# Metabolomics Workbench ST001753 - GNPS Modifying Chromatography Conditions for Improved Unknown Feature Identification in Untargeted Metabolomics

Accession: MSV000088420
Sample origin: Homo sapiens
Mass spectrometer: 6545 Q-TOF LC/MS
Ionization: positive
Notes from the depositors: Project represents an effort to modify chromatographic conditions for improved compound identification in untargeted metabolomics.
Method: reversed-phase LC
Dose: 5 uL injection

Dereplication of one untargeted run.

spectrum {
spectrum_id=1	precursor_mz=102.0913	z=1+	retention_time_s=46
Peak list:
> 43.0187 = 34
> 44.0508 = 79
> 56.0499 = 999 "C3H6N+ (loss of C2H6O)"
> 58.0654 = 269 "C3H8N+ (loss of C2H4O)"
> 59.0734 = 318
> 102.0913 = 87 "precursor"
}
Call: Composition C5H12NO+; not identified further. Estimated probability 1.00.

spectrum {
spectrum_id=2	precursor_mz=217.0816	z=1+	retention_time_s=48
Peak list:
> 56.0496 = 727 "C3H6N+"
> 58.0648 = 102 "C3H8N+"
> 70.0640 = 143 "C4H8N+"
> 71.0606 = 85 "C3H7N2+"
> 98.0821 = 40
> 99.0910 = 80 "C5H11N2+"
> 102.0546 = 999 "C4H8NO2+"
> 108.0784 = 69
> 114.0512 = 37
> 130.0701 = 53
> 143.0816 = 191 "C6H11N2O2+ (loss of C2H2O3)"
> 171.0767 = 39
> 171.1106 = 71
> 189.0856 = 214 "C7H13N2O4+ (loss of CO)"
}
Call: Ion C8H13N2O5+, likely [M+H]+ of C8H12N2O5; structure open. Class: Carboxylic acids and derivatives. Estimated probability 0.78.
Chance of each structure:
2-[4-(carboxymethyl)-3-oxopiperazin-1-yl]acetic acid, O=C(O)CN1CCN(CC(=O)O)C(=O)C1 as [M+H]+: 0.29
Ethylenediaminetriacetic acid, O=C(O)CNCCN(CC(=O)O)CC(=O)O as [M+H-H2O]+: 0.18
something else: 0.53

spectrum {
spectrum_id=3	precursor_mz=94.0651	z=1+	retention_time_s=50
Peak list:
> 40.0185 = 40 "C2H2N+ (loss of C4H6)"
> 40.0259 = 39
> 41.0396 = 35 "C3H5+ (loss of C3H3N)"
> 42.0345 = 93 "C2H4N+ (loss of C4H4)"
> 52.0191 = 24 "C3H2N+ (loss of C3H6)"
> 52.0299 = 23
> 53.0142 = 38
> 53.0394 = 185 "C4H5+ (loss of C2H3N)"
> 67.0281 = 49
> 67.0536 = 39 "C5H7+ (loss of HCN)"
> 78.0342 = 223 "C5H4N+ (loss of CH4)"
> 79.0416 = 164 "C5H5N+•"
> 80.0490 = 17 "C5H6N+ (loss of CH2)"
> 94.0654 = 999 "precursor"
}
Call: Composition C6H8N+; not identified further. Class: Pyridines and derivatives. Estimated probability 1.00.
Chance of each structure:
N-Methylpyridinium, C[n+]1ccccc1 as [M]+: 0.44
2-Methylpyridine, Cc1ccccn1 as [M+H]+: 0.06
something else: 0.50

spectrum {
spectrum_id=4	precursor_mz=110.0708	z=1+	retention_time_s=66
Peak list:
> 42.0345 = 148 "C2H4N+ (loss of C3H4N2)"
> 54.0340 = 212 "C3H4N+ (loss of C2H4N2)"
> 55.0550 = 140 "C4H7+ (loss of CHN3)"
> 55.9348 = 256
> 56.0498 = 688 "C3H6N+ (loss of C2H2N2)"
> 68.9821 = 354
> 68.9963 = 167
> 69.0448 = 487 "C3H5N2+ (loss of C2H3N)"
> 81.0455 = 307 "C4H5N2+ (loss of CH3N)"
> 81.9371 = 474
> 82.0649 = 119
> 83.0604 = 999 "C4H7N2+ (loss of HCN)"
> 93.0420 = 255
> 110.0699 = 246 "precursor"
}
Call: Composition C5H8N3+; not identified further. Estimated probability 1.00.

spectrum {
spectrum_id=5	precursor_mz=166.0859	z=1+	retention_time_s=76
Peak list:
> 44.0502 = 99 "C2H6N+"
> 45.0331 = 74 "C2H5O+"
> 56.9645 = 158
> 81.0190 = 66
> 81.9975 = 63
> 93.0562 = 113 "C6H7N+•"
> 94.0651 = 73 "C6H8N+ (loss of C3H4O2)"
> 106.9979 = 98
> 120.0805 = 370 "C8H10N+ (loss of CH2O2)"
> 121.0880 = 690 "C8H11N+•"
> 122.0972 = 108 "C8H12N+ (loss of CO2)"
> 124.9745 = 63
> 151.0605 = 116
> 166.0853 = 999 "precursor"
}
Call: Ion C9H12NO2+, likely [M+H]+ of C9H11NO2; structure open. Estimated probability 0.94.

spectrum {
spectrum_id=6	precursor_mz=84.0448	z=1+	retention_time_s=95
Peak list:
> 41.0391 = 354 "C3H5+ (loss of HNCO)"
> 42.0345 = 52 "C2H4N+ (loss of C2H2O)"
> 54.0340 = 48 "C3H4N+ (loss of CH2O)"
> 55.0173 = 52 "C3H3O+ (loss of CH3N)"
> 55.9340 = 36
> 56.0497 = 999 "C3H6N+ (loss of CO)"
> 67.0548 = 34
> 69.0565 = 58
> 84.0439 = 467 "precursor"
}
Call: Composition C4H6NO+; not identified further. Estimated probability 1.00.

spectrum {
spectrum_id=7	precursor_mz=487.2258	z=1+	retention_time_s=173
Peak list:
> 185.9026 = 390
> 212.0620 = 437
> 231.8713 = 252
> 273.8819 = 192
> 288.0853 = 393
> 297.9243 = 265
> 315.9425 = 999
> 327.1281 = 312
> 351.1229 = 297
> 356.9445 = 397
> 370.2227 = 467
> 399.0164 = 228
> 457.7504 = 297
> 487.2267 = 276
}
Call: Unknown.

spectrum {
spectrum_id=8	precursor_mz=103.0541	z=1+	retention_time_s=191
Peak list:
> 51.0231 = 120 "C4H3+ (loss of C4H4)"
> 77.0385 = 999 "C6H5+ (loss of C2H2)"
> 103.0537 = 202 "precursor"
}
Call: Composition C8H7+; not identified further. Estimated probability 0.99.

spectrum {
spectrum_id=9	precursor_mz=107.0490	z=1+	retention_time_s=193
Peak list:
> 49.9897 = 36
> 62.9825 = 193
> 63.0223 = 61 "C5H3+ (loss of C2H4O)"
> 64.9758 = 41
> 77.0386 = 999 "C6H5+ (loss of CH2O)"
> 79.0544 = 646 "C6H7+ (loss of CO)"
> 80.0495 = 81
> 107.0508 = 125
}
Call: Composition C7H7O+; not identified further. Estimated probability 1.00.

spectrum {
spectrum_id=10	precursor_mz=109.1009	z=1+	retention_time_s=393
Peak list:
> 41.0392 = 999 "C3H5+ (loss of C5H8)"
> 43.0544 = 517 "C3H7+ (loss of C5H6)"
> 44.9795 = 186
> 46.9875 = 333
> 53.0394 = 227 "C4H5+ (loss of C4H8)"
> 55.0538 = 190 "C4H7+ (loss of C4H6)"
> 59.0058 = 113
> 65.0379 = 764 "C5H5+ (loss of C3H8)"
> 67.0545 = 466 "C5H7+ (loss of C3H6)"
> 79.0538 = 392 "C6H7+ (loss of C2H6)"
> 81.0687 = 658 "C6H9+ (loss of C2H4)"
> 92.0499 = 232
> 93.0326 = 160
> 93.0549 = 301
}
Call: Composition C8H13+; not identified further. Estimated probability 0.95.

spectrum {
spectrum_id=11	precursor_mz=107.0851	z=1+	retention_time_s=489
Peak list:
> 51.0225 = 54 "C4H3+ (loss of C4H8)"
> 62.9827 = 323
> 65.0375 = 42 "C5H5+ (loss of C3H6)"
> 72.9271 = 61
> 72.9375 = 38
> 77.0385 = 999 "C6H5+ (loss of C2H6)"
> 79.0535 = 432 "C6H7+ (loss of C2H4)"
> 79.1141 = 30
> 88.9648 = 111
> 91.0537 = 542 "C7H7+ (loss of CH4)"
> 92.0610 = 146 "C7H8+•"
> 103.0500 = 78
> 105.0669 = 165
}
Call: Composition C8H11+; not identified further. Estimated probability 0.96.

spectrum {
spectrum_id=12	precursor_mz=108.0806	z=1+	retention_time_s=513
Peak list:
> 49.9446 = 17
> 51.0224 = 61 "C4H3+ (loss of C3H7N)"
> 53.0390 = 15 "C4H5+ (loss of C3H5N)"
> 55.0405 = 29
> 62.0159 = 60
> 62.9997 = 195
> 65.0376 = 233 "C5H5+ (loss of C2H5N)"
> 67.0542 = 210 "C5H7+ (loss of C2H3N)"
> 67.0866 = 15
> 77.0371 = 31
> 81.0568 = 189
> 91.0409 = 103
> 92.0521 = 19
> 108.0802 = 999 "precursor"
}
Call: Composition C7H10N+; not identified further. Estimated probability 0.99.
